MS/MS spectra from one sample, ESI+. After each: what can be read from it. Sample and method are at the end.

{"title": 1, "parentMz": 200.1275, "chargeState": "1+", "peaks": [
  {"mz": 200.1275, "intensity": 100, "assignment": "C10H18NO3+ precursor"},
  {"mz": 128.0703, "intensity": 43, "assignment": "C6H10NO2+"},
  {"mz": 182.0446, "intensity": 24},
  {"mz": 154.1221, "intensity": 22, "assignment": "C9H16NO+"},
  {"mz": 154.0856, "intensity": 20, "assignment": "C8H12NO2+"},
  {"mz": 70.0653, "intensity": 19, "assignment": "C4H8N+"},
  {"mz": 182.0781, "intensity": 16},
  {"mz": 182.1164, "intensity": 15, "assignment": "C10H16NO2+"},
  {"mz": 163.0859, "intensity": 15},
  {"mz": 181.0964, "intensity": 15},
  {"mz": 142.0859, "intensity": 10, "assignment": "C7H12NO2+"},
  {"mz": 84.0442, "intensity": 10, "assignment": "C4H6NO+"},
  {"mz": 140.1068, "intensity": 9, "assignment": "C8H14NO+"},
  {"mz": 182.0927, "intensity": 9, "assignment": "C10H14O3+•"},
  {"mz": 176.9745, "intensity": 9},
  {"mz": 136.0755, "intensity": 9, "assignment": "C8H10NO+"},
  {"mz": 100.0753, "intensity": 9, "assignment": "C5H10NO+"},
  {"mz": 140.0700, "intensity": 8, "assignment": "C7H10NO2+"},
  {"mz": 84.0807, "intensity": 8, "assignment": "C5H10N+"},
  {"mz": 72.0808, "intensity": 8, "assignment": "C4H10N+"},
  {"mz": 154.0971, "intensity": 8},
  {"mz": 98.0962, "intensity": 7, "assignment": "C6H12N+"},
  {"mz": 164.0699, "intensity": 7},
  {"mz": 126.0907, "intensity": 7, "assignment": "C7H12NO+"},
  {"mz": 154.0499, "intensity": 7},
  {"mz": 153.0652, "intensity": 7},
  {"mz": 116.0703, "intensity": 6, "assignment": "C5H10NO2+"},
  {"mz": 87.0439, "intensity": 6, "assignment": "C4H7O2+"}
]}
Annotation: Composition C10H18NO3+; not identified further. Retention time: 24 s.

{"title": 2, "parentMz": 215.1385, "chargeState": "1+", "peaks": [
  {"mz": 215.1388, "intensity": 100, "assignment": "C10H19N2O3+ precursor"},
  {"mz": 116.0704, "intensity": 82, "assignment": "C5H10NO2+"},
  {"mz": 72.0810, "intensity": 52, "assignment": "C4H10N+"},
  {"mz": 70.0653, "intensity": 48, "assignment": "C4H8N+"},
  {"mz": 130.0862, "intensity": 25, "assignment": "C6H12NO2+"},
  {"mz": 184.1078, "intensity": 22},
  {"mz": 156.1380, "intensity": 20, "assignment": "C9H18NO+"},
  {"mz": 86.0965, "intensity": 19, "assignment": "C5H12N+"},
  {"mz": 87.0440, "intensity": 17, "assignment": "C4H7O2+"},
  {"mz": 101.0593, "intensity": 11, "assignment": "C5H9O2+"},
  {"mz": 84.0808, "intensity": 11, "assignment": "C5H10N+"},
  {"mz": 98.0599, "intensity": 9, "assignment": "C5H8NO+"},
  {"mz": 98.0961, "intensity": 8, "assignment": "C6H12N+"},
  {"mz": 198.1490, "intensity": 8},
  {"mz": 197.1651, "intensity": 8},
  {"mz": 152.0703, "intensity": 8, "assignment": "C8H10NO2+"},
  {"mz": 170.1174, "intensity": 7, "assignment": "C9H16NO2+"},
  {"mz": 100.0752, "intensity": 7, "assignment": "C5H10NO+"},
  {"mz": 154.0860, "intensity": 7, "assignment": "C8H12NO2+"},
  {"mz": 144.1017, "intensity": 7, "assignment": "C7H14NO2+"},
  {"mz": 169.0971, "intensity": 7, "assignment": "C8H13N2O2+"},
  {"mz": 197.0923, "intensity": 6},
  {"mz": 170.0813, "intensity": 6, "assignment": "C8H12NO3+"},
  {"mz": 126.0910, "intensity": 6, "assignment": "C7H12NO+"},
  {"mz": 198.1100, "intensity": 5},
  {"mz": 198.1259, "intensity": 5},
  {"mz": 55.0547, "intensity": 5, "assignment": "C4H7+"},
  {"mz": 196.1086, "intensity": 5}
]}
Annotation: Ion C10H19N2O3+, likely [M+H]+ of C10H18N2O3; structure open. Retention time: 26 s.

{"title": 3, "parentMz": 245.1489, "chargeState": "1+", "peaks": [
  {"mz": 245.1489, "intensity": 100, "assignment": "C11H21N2O4+ precursor"},
  {"mz": 100.0755, "intensity": 44, "assignment": "C5H10NO+"},
  {"mz": 101.0595, "intensity": 24, "assignment": "C5H9O2+"},
  {"mz": 200.1277, "intensity": 22, "assignment": "C10H18NO3+"},
  {"mz": 118.0860, "intensity": 15, "assignment": "C5H12NO2+"},
  {"mz": 114.0912, "intensity": 14, "assignment": "C6H12NO+"},
  {"mz": 70.0652, "intensity": 6, "assignment": "C4H8N+"},
  {"mz": 130.0859, "intensity": 6, "assignment": "C6H12NO2+"},
  {"mz": 86.0961, "intensity": 6, "assignment": "C5H12N+"},
  {"mz": 128.0701, "intensity": 6, "assignment": "C6H10NO2+"},
  {"mz": 228.1222, "intensity": 6, "assignment": "C11H18NO4+"},
  {"mz": 182.1165, "intensity": 5, "assignment": "C10H16NO2+"},
  {"mz": 84.0806, "intensity": 5, "assignment": "C5H10N+"},
  {"mz": 145.0964, "intensity": 5, "assignment": "C6H13N2O2+"},
  {"mz": 131.0571, "intensity": 4},
  {"mz": 55.0545, "intensity": 4, "assignment": "C4H7+"},
  {"mz": 144.1014, "intensity": 3, "assignment": "C7H14NO2+"},
  {"mz": 102.0548, "intensity": 3, "assignment": "C4H8NO2+"},
  {"mz": 87.0439, "intensity": 3, "assignment": "C4H7O2+"},
  {"mz": 86.0599, "intensity": 3, "assignment": "C4H8NO+"},
  {"mz": 116.0703, "intensity": 3, "assignment": "C5H10NO2+"},
  {"mz": 159.0087, "intensity": 3},
  {"mz": 227.1389, "intensity": 2, "assignment": "C11H19N2O3+"},
  {"mz": 82.0652, "intensity": 2, "assignment": "C5H8N+"},
  {"mz": 72.0809, "intensity": 2, "assignment": "C4H10N+"},
  {"mz": 156.0643, "intensity": 2},
  {"mz": 218.1382, "intensity": 2, "assignment": "C10H20NO4+"},
  {"mz": 146.0922, "intensity": 2}
]}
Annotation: Composition C11H21N2O4+; not identified further. Likely class: Carboxylic acids and derivatives. Retention time: 27 s.

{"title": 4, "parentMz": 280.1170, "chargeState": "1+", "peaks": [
  {"mz": 128.0704, "intensity": 100, "assignment": "C6H10NO2+"},
  {"mz": 280.1173, "intensity": 17, "assignment": "C14H18NO5+ precursor"},
  {"mz": 100.0757, "intensity": 15, "assignment": "C5H10NO+"},
  {"mz": 120.0805, "intensity": 8, "assignment": "C8H10N+"},
  {"mz": 156.1019, "intensity": 4, "assignment": "C8H14NO2+"},
  {"mz": 101.0596, "intensity": 4, "assignment": "C5H9O2+"},
  {"mz": 70.0653, "intensity": 4, "assignment": "C4H8N+"},
  {"mz": 234.1129, "intensity": 4, "assignment": "C13H16NO3+"},
  {"mz": 149.0230, "intensity": 4},
  {"mz": 138.0908, "intensity": 3},
  {"mz": 150.0546, "intensity": 3},
  {"mz": 263.1031, "intensity": 3},
  {"mz": 129.0738, "intensity": 3},
  {"mz": 237.0858, "intensity": 3},
  {"mz": 55.0545, "intensity": 3},
  {"mz": 262.1065, "intensity": 3},
  {"mz": 87.0443, "intensity": 2},
  {"mz": 84.0809, "intensity": 2},
  {"mz": 95.9496, "intensity": 2},
  {"mz": 95.1311, "intensity": 2}
]}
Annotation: Ion C14H18NO5+, likely [M+H]+ of C14H17NO5; structure open. Retention time: 29 s.

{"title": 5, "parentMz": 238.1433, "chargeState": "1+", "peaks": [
  {"mz": 238.1433, "intensity": 100, "assignment": "C13H20NO3+ precursor"},
  {"mz": 138.0910, "intensity": 45, "assignment": "C8H12NO+"},
  {"mz": 101.0596, "intensity": 45, "assignment": "C5H9O2+"},
  {"mz": 55.0546, "intensity": 23, "assignment": "C4H7+"},
  {"mz": 138.0546, "intensity": 22, "assignment": "C7H8NO2+"},
  {"mz": 120.0803, "intensity": 19, "assignment": "C8H10N+"},
  {"mz": 87.0440, "intensity": 16, "assignment": "C4H7O2+"},
  {"mz": 152.0706, "intensity": 10, "assignment": "C8H10NO2+"},
  {"mz": 220.0968, "intensity": 10},
  {"mz": 83.0491, "intensity": 9, "assignment": "C5H7O+"},
  {"mz": 194.0807, "intensity": 8, "assignment": "C10H12NO3+"},
  {"mz": 221.0917, "intensity": 7},
  {"mz": 192.0647, "intensity": 7},
  {"mz": 58.0654, "intensity": 6, "assignment": "C3H8N+"},
  {"mz": 193.0973, "intensity": 6},
  {"mz": 178.0852, "intensity": 5, "assignment": "C10H12NO2+"},
  {"mz": 152.1070, "intensity": 5, "assignment": "C9H14NO+"},
  {"mz": 122.0974, "intensity": 4},
  {"mz": 150.0554, "intensity": 4, "assignment": "C8H8NO2+"},
  {"mz": 179.0695, "intensity": 4, "assignment": "C10H11O3+"},
  {"mz": 116.0698, "intensity": 4, "assignment": "C5H10NO2+"},
  {"mz": 72.0809, "intensity": 4, "assignment": "C4H10N+"},
  {"mz": 178.9377, "intensity": 4},
  {"mz": 102.0914, "intensity": 4, "assignment": "C5H12NO+"},
  {"mz": 156.9790, "intensity": 3},
  {"mz": 122.0598, "intensity": 3, "assignment": "C7H8NO+"},
  {"mz": 234.7523, "intensity": 3}
]}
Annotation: Composition C13H20NO3+; not identified further. Retention time: 29 s.
Possible structures for C13H19NO3 [M+H]+ (probability): 0.07 7-Angelylretronecine, CC=C(C)C(=O)OC1CCN2CC=C(CO)C12; 0.04 CC=C(C)C(=O)OCC1=CCC2CCC(O)N12; 0.89 none of these

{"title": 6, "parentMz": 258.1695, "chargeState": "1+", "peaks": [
  {"mz": 258.1696, "intensity": 100, "assignment": "C13H24NO4+ precursor"},
  {"mz": 114.0912, "intensity": 56, "assignment": "C6H12NO+"},
  {"mz": 100.0756, "intensity": 56, "assignment": "C5H10NO+"},
  {"mz": 174.1121, "intensity": 27, "assignment": "C8H16NO3+"},
  {"mz": 128.1069, "intensity": 18, "assignment": "C7H14NO+"},
  {"mz": 101.0595, "intensity": 16, "assignment": "C5H9O2+"},
  {"mz": 240.1588, "intensity": 11, "assignment": "C13H22NO3+"},
  {"mz": 116.0703, "intensity": 11, "assignment": "C5H10NO2+"},
  {"mz": 156.1018, "intensity": 10, "assignment": "C8H14NO2+"},
  {"mz": 70.0652, "intensity": 9, "assignment": "C4H8N+"},
  {"mz": 98.0600, "intensity": 8, "assignment": "C5H8NO+"},
  {"mz": 130.0860, "intensity": 8, "assignment": "C6H12NO2+"},
  {"mz": 86.0602, "intensity": 7, "assignment": "C4H8NO+"},
  {"mz": 200.1278, "intensity": 7, "assignment": "C10H18NO3+"},
  {"mz": 186.1126, "intensity": 6, "assignment": "C9H16NO3+"},
  {"mz": 166.1219, "intensity": 6, "assignment": "C10H16NO+"},
  {"mz": 138.0549, "intensity": 6, "assignment": "C7H8NO2+"},
  {"mz": 83.0492, "intensity": 6, "assignment": "C5H7O+"},
  {"mz": 170.1172, "intensity": 5, "assignment": "C9H16NO2+"},
  {"mz": 146.0912, "intensity": 5},
  {"mz": 57.0340, "intensity": 5, "assignment": "C3H5O+"},
  {"mz": 97.0646, "intensity": 5, "assignment": "C6H9O+"},
  {"mz": 112.0751, "intensity": 5, "assignment": "C6H10NO+"},
  {"mz": 55.0545, "intensity": 4, "assignment": "C4H7+"},
  {"mz": 212.1280, "intensity": 4, "assignment": "C11H18NO3+"},
  {"mz": 118.0859, "intensity": 4, "assignment": "C5H12NO2+"},
  {"mz": 141.0913, "intensity": 4, "assignment": "C8H13O2+"},
  {"mz": 84.0807, "intensity": 4, "assignment": "C5H10N+"}
]}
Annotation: Composition C13H24NO4+; not identified further. Retention time: 29 s.

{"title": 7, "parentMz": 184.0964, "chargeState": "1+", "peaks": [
  {"mz": 138.0911, "intensity": 100, "assignment": "C8H12NO+"},
  {"mz": 166.0495, "intensity": 67},
  {"mz": 166.0859, "intensity": 64, "assignment": "C9H12NO2+"},
  {"mz": 184.0961, "intensity": 53, "assignment": "C9H14NO3+ precursor"},
  {"mz": 178.9697, "intensity": 30},
  {"mz": 101.0596, "intensity": 26, "assignment": "C5H9O2+"},
  {"mz": 84.0445, "intensity": 22, "assignment": "C4H6NO+"},
  {"mz": 55.0546, "intensity": 18, "assignment": "C4H7+"},
  {"mz": 124.0750, "intensity": 17, "assignment": "C7H10NO+"},
  {"mz": 148.0389, "intensity": 16},
  {"mz": 143.0335, "intensity": 13},
  {"mz": 98.0599, "intensity": 11, "assignment": "C5H8NO+"},
  {"mz": 112.0754, "intensity": 10, "assignment": "C6H10NO+"},
  {"mz": 83.0492, "intensity": 8, "assignment": "C5H7O+"},
  {"mz": 138.0548, "intensity": 8, "assignment": "C7H8NO2+"},
  {"mz": 86.0959, "intensity": 8, "assignment": "C5H12N+"},
  {"mz": 125.0708, "intensity": 8},
  {"mz": 167.0810, "intensity": 7},
  {"mz": 110.0964, "intensity": 7, "assignment": "C7H12N+"},
  {"mz": 156.1021, "intensity": 6, "assignment": "C8H14NO2+"},
  {"mz": 120.0807, "intensity": 6, "assignment": "C8H10N+"},
  {"mz": 96.0438, "intensity": 6, "assignment": "C5H6NO+"},
  {"mz": 72.0811, "intensity": 5, "assignment": "C4H10N+"},
  {"mz": 93.0693, "intensity": 5, "assignment": "C7H9+"},
  {"mz": 95.0853, "intensity": 5, "assignment": "C7H11+"},
  {"mz": 94.0651, "intensity": 5, "assignment": "C6H8N+"},
  {"mz": 87.0441, "intensity": 5, "assignment": "C4H7O2+"},
  {"mz": 82.0651, "intensity": 5, "assignment": "C5H8N+"}
]}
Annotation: Composition C9H14NO3+; not identified further. Retention time: 30 s.

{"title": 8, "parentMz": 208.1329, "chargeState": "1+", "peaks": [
  {"mz": 208.1329, "intensity": 100, "assignment": "C12H18NO2+ precursor"},
  {"mz": 108.0806, "intensity": 60, "assignment": "C7H10N+"},
  {"mz": 101.0598, "intensity": 24, "assignment": "C5H9O2+"},
  {"mz": 55.0546, "intensity": 9, "assignment": "C4H7+"},
  {"mz": 162.0547, "intensity": 8},
  {"mz": 149.0595, "intensity": 8, "assignment": "C9H9O2+"},
  {"mz": 87.0442, "intensity": 8, "assignment": "C4H7O2+"},
  {"mz": 83.0492, "intensity": 8, "assignment": "C5H7O+"},
  {"mz": 122.0963, "intensity": 7, "assignment": "C8H12N+"},
  {"mz": 180.0651, "intensity": 5},
  {"mz": 165.0647, "intensity": 4},
  {"mz": 109.0847, "intensity": 4},
  {"mz": 111.1417, "intensity": 4},
  {"mz": 191.8289, "intensity": 3},
  {"mz": 84.9599, "intensity": 3},
  {"mz": 123.8602, "intensity": 3},
  {"mz": 61.9233, "intensity": 2}
]}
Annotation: Composition C12H18NO2+; not identified further. Retention time: 36 s.

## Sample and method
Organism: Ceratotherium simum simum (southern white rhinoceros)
Mass spectrometer: Q Exactive
Preparation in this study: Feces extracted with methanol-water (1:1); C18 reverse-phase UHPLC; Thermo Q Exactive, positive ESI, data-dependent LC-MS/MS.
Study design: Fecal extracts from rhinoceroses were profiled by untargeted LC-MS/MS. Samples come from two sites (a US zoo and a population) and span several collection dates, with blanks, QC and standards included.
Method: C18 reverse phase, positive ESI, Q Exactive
Health: healthy
Material: feces
Latitude and longitude as deposited: 32.88 N, 117.23 W
Setting: zoo
Extract: methanol-water (1:1)
Sex: female
Title: SD Zoo - Rhino fecal samples 2019
Repository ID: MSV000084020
